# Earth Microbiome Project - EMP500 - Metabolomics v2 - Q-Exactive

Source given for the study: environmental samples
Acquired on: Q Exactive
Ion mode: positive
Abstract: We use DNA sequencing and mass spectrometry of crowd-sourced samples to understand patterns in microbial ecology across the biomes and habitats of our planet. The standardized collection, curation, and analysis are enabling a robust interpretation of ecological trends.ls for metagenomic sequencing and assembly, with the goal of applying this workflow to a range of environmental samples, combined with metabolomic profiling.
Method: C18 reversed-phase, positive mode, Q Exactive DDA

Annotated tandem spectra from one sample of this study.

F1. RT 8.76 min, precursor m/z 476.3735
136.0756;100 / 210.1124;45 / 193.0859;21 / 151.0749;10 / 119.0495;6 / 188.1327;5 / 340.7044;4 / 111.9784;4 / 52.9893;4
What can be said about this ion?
Composition C29H50NO4+; not identified further. Class: Carboxylic acids and derivatives.
Peak formulas, by exact mass: m/z 210.1124 C11H16NO3+; m/z 193.0859 C11H13O3+; m/z 151.0749 C9H11O2+; m/z 136.0756 C8H10NO+; m/z 119.0495 C8H7O+

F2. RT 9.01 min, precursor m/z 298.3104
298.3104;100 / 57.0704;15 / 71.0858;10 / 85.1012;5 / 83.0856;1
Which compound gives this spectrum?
Composition C19H40NO+; not identified further.
Peak formulas, by exact mass: m/z 298.3104 C19H40NO+ precursor; m/z 85.1012 C6H13+; m/z 71.0858 C5H11+; m/z 57.0704 C4H9+

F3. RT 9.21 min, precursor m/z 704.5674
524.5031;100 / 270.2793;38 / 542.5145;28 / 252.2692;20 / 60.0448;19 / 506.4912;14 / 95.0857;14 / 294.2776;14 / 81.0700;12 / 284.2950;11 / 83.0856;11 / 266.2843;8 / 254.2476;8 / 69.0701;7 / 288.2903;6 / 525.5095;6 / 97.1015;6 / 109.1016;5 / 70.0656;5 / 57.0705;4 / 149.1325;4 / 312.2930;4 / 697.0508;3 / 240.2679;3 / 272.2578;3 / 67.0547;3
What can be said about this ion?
Likely formula C39H77NO9 ([M+H]+, ion C39H78NO9+). Class: Sphingolipids.
Peak formulas, by exact mass: m/z 542.5145 C33H68NO4+; m/z 524.5031 C33H66NO3+; m/z 506.4912 C33H64NO2+; m/z 288.2903 C17H38NO2+; m/z 284.2950 C18H38NO+; m/z 270.2793 C17H36NO+; m/z 266.2843 C18H36N+; m/z 254.2476 C16H32NO+; m/z 252.2692 C17H34N+; m/z 149.1325 C11H17+; m/z 109.1016 C8H13+; m/z 97.1015 C7H13+; m/z 95.0857 C7H11+; m/z 83.0856 C6H11+; m/z 81.0700 C6H9+; m/z 70.0656 C4H8N+; m/z 69.0701 C5H9+; m/z 60.0448 C2H6NO+; m/z 57.0705 C4H9+

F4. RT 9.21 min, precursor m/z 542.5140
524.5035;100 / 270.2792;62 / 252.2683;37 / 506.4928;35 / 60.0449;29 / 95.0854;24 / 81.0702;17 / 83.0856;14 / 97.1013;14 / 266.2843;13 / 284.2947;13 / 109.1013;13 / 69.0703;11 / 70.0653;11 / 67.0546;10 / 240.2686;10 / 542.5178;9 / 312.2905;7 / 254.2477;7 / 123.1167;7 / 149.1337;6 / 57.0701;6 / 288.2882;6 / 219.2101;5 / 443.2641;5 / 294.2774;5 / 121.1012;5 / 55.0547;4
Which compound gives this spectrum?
Composition C33H68NO4+; not identified further. Class: Sphingolipids. May be an in-source fragment of F3.
Peak formulas, by exact mass: m/z 542.5178 C33H68NO4+ precursor; m/z 524.5035 C33H66NO3+ (loss of H2O); m/z 506.4928 C33H64NO2+ (loss of 2 H2O); m/z 312.2905 C19H38NO2+; m/z 284.2947 C18H38NO+; m/z 270.2792 C17H36NO+; m/z 266.2843 C18H36N+; m/z 254.2477 C16H32NO+; m/z 252.2683 C17H34N+; m/z 240.2686 C16H34N+; m/z 219.2101 C16H27+; m/z 123.1167 C9H15+; m/z 121.1012 C9H13+; m/z 109.1013 C8H13+; m/z 97.1013 C7H13+; m/z 95.0854 C7H11+; m/z 83.0856 C6H11+; m/z 81.0702 C6H9+; m/z 70.0653 C4H8N+; m/z 69.0703 C5H9+; m/z 67.0546 C5H7+; m/z 60.0449 C2H6NO+; m/z 57.0701 C4H9+

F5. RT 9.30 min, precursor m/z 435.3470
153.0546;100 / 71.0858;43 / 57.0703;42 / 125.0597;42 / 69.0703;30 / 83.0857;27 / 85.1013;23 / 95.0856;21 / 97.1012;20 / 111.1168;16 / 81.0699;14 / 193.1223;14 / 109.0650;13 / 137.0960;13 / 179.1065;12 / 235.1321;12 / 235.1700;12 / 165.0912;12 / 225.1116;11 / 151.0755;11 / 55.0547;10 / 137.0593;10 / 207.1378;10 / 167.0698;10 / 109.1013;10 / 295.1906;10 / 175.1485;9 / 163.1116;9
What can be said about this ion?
Composition C27H47O4+; not identified further.
Peak formulas, by exact mass: m/z 295.1906 C17H27O4+; m/z 235.1700 C15H23O2+; m/z 235.1321 C14H19O3+; m/z 225.1116 C12H17O4+; m/z 207.1378 C13H19O2+; m/z 193.1223 C12H17O2+; m/z 179.1065 C11H15O2+; m/z 175.1485 C13H19+; m/z 167.0698 C9H11O3+; m/z 165.0912 C10H13O2+; m/z 163.1116 C11H15O+; m/z 153.0546 C8H9O3+; m/z 151.0755 C9H11O2+; m/z 137.0960 C9H13O+; m/z 137.0593 C8H9O2+; m/z 125.0597 C7H9O2+; m/z 111.1168 C8H15+; m/z 109.1013 C8H13+; m/z 109.0650 C7H9O+; m/z 97.1012 C7H13+; m/z 95.0856 C7H11+; m/z 85.1013 C6H13+; m/z 83.0857 C6H11+; m/z 81.0699 C6H9+; m/z 71.0858 C5H11+; m/z 69.0703 C5H9+; m/z 57.0703 C4H9+; m/z 55.0547 C4H7+

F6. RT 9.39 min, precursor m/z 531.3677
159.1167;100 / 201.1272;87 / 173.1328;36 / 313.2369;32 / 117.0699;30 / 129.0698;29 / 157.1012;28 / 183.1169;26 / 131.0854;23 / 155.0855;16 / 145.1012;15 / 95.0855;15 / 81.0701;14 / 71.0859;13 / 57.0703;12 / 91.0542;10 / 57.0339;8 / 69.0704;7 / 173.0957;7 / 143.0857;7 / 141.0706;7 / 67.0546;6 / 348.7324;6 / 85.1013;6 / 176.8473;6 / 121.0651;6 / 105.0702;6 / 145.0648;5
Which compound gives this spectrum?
Formula only (level 4): ion C32H51O6+; adduct uncertain.
Peak formulas, by exact mass: m/z 313.2369 C18H33O4+; m/z 201.1272 C14H17O+; m/z 183.1169 C14H15+; m/z 173.1328 C13H17+; m/z 173.0957 C12H13O+; m/z 159.1167 C12H15+; m/z 157.1012 C12H13+; m/z 155.0855 C12H11+; m/z 145.1012 C11H13+; m/z 145.0648 C10H9O+; m/z 143.0857 C11H11+; m/z 141.0706 C11H9+; m/z 131.0854 C10H11+; m/z 129.0698 C10H9+; m/z 121.0651 C8H9O+; m/z 117.0699 C9H9+; m/z 105.0702 C8H9+; m/z 95.0855 C7H11+; m/z 91.0542 C7H7+; m/z 85.1013 C6H13+; m/z 81.0701 C6H9+; m/z 71.0859 C5H11+; m/z 69.0704 C5H9+; m/z 67.0546 C5H7+; m/z 57.0703 C4H9+; m/z 57.0339 C3H5O+

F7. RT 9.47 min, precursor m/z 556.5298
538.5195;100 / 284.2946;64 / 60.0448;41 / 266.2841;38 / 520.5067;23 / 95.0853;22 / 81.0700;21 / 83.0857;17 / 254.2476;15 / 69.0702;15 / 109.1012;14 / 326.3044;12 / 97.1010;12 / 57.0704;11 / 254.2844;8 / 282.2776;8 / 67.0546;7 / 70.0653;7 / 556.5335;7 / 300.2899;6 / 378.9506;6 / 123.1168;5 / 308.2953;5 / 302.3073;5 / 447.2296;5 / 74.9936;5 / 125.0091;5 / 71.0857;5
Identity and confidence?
Likely formula C34H69NO4 ([M+H]+, ion C34H70NO4+). Class: Sphingolipids.
Peak formulas, by exact mass: m/z 556.5335 C34H70NO4+ precursor; m/z 538.5195 C34H68NO3+ (loss of H2O); m/z 520.5067 C34H66NO2+ (loss of 2 H2O); m/z 326.3044 C20H40NO2+; m/z 300.2899 C18H38NO2+; m/z 284.2946 C18H38NO+; m/z 266.2841 C18H36N+; m/z 254.2844 C17H36N+; m/z 254.2476 C16H32NO+; m/z 123.1168 C9H15+; m/z 109.1012 C8H13+; m/z 97.1010 C7H13+; m/z 95.0853 C7H11+; m/z 83.0857 C6H11+; m/z 81.0700 C6H9+; m/z 71.0857 C5H11+; m/z 70.0653 C4H8N+; m/z 69.0702 C5H9+; m/z 67.0546 C5H7+; m/z 60.0448 C2H6NO+; m/z 57.0704 C4H9+

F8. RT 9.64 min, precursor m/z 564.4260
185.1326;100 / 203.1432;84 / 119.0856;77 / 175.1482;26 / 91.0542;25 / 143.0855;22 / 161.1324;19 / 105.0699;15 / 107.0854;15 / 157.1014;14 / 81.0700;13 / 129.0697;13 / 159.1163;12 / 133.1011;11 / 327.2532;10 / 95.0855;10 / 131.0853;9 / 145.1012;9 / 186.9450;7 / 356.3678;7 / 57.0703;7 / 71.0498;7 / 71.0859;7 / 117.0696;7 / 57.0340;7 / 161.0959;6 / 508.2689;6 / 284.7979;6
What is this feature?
Ion formula probably C33H58NO6+.
Peak formulas, by exact mass: m/z 327.2532 C19H35O4+; m/z 203.1432 C14H19O+; m/z 185.1326 C14H17+; m/z 175.1482 C13H19+; m/z 161.1324 C12H17+; m/z 161.0959 C11H13O+; m/z 159.1163 C12H15+; m/z 157.1014 C12H13+; m/z 145.1012 C11H13+; m/z 143.0855 C11H11+; m/z 133.1011 C10H13+; m/z 131.0853 C10H11+; m/z 129.0697 C10H9+; m/z 119.0856 C9H11+; m/z 117.0696 C9H9+; m/z 107.0854 C8H11+; m/z 105.0699 C8H9+; m/z 95.0855 C7H11+; m/z 91.0542 C7H7+; m/z 81.0700 C6H9+; m/z 71.0859 C5H11+; m/z 71.0498 C4H7O+; m/z 57.0703 C4H9+; m/z 57.0340 C3H5O+
